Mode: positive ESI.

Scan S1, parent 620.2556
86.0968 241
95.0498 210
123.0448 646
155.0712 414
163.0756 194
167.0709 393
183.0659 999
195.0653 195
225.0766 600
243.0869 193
Composition C27H42NO15+; not identified further. tR 4.8 min.

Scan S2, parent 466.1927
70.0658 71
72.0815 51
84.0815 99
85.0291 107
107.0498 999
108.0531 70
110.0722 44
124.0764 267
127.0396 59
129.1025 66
Composition C19H32NO12+; not identified further. tR 4.8 min.

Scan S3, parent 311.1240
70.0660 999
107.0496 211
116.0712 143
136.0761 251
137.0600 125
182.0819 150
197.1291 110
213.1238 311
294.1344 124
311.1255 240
Fragments: 213.1238 C10H17N2O3+, 70.0660 C4H8N+. Ion C14H19N2O6+, likely [M+H]+ of C14H18N2O6; structure open. tR 4.8 min.

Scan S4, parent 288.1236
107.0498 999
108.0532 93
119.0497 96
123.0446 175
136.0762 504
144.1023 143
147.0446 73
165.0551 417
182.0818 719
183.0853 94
Assigned ions: 182.0818 C9H12NO3+, 107.0498 C7H7O+. Ion C16H18NO4+, likely [M+H]+ of C16H17NO4; structure open. tR 4.8 min.

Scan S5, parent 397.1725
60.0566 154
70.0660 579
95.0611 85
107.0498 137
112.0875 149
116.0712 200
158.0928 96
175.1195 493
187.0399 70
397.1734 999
Ion C17H25N4O7+, likely [M+H]+ of C17H24N4O7; structure open. tR 4.9 min.
Structure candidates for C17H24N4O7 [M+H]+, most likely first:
N=C(N)NCCCC(NC(=O)C(O)(CC(=O)O)Cc1ccc(O)cc1)C(=O)O (in silico): 0.18
not listed: 0.82

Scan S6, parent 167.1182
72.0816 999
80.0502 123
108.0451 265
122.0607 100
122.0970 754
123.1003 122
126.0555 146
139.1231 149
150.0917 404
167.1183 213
Ion C9H15N2O+, likely [M+H]+ of C9H14N2O; structure open. tR 4.9 min.

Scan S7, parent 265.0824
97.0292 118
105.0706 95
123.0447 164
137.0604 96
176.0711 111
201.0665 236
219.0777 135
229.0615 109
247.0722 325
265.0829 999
Main product ions: 247.0722 C12H11N2O4+, 201.0665 C11H9N2O2+. Composition C12H13N2O5+; not identified further. tR 4.9 min.

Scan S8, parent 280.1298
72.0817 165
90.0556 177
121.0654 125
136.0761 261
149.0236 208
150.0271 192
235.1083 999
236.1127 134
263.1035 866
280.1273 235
Composition C13H18N3O4+; not identified further. tR 4.9 min.

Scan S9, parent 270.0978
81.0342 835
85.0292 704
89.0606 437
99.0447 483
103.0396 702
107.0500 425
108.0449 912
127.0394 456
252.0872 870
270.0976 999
Composition C12H16NO6+; not identified further. tR 4.9 min.

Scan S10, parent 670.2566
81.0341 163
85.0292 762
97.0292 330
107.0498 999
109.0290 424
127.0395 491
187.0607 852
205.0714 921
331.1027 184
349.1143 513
Ion C27H44NO18+, likely [M+NH4]+ of C27H40O18; structure open. Class: Organooxygen compounds. tR 4.9 min.

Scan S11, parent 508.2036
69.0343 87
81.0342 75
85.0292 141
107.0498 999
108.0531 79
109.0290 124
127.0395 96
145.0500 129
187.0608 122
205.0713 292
Fragments: 205.0713 C8H13O6+, 107.0498 C7H7O+, 85.0292 C4H5O2+. Ion C21H34NO13+, likely [M+NH4]+ of C21H30O13; structure open. tR 4.9 min.

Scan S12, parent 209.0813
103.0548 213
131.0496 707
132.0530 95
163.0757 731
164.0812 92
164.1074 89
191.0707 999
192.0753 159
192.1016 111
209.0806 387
Fragments: 191.0707 C11H11O3+, 163.0757 C10H11O2+, 131.0496 C9H7O+. Ion C11H13O4+, likely [M+H]+ of C11H12O4; structure open. tR 4.9 min.

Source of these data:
Sample origin: Cyrtopodium glutiniferum
Instrument: Q Exactive Plus
Preparation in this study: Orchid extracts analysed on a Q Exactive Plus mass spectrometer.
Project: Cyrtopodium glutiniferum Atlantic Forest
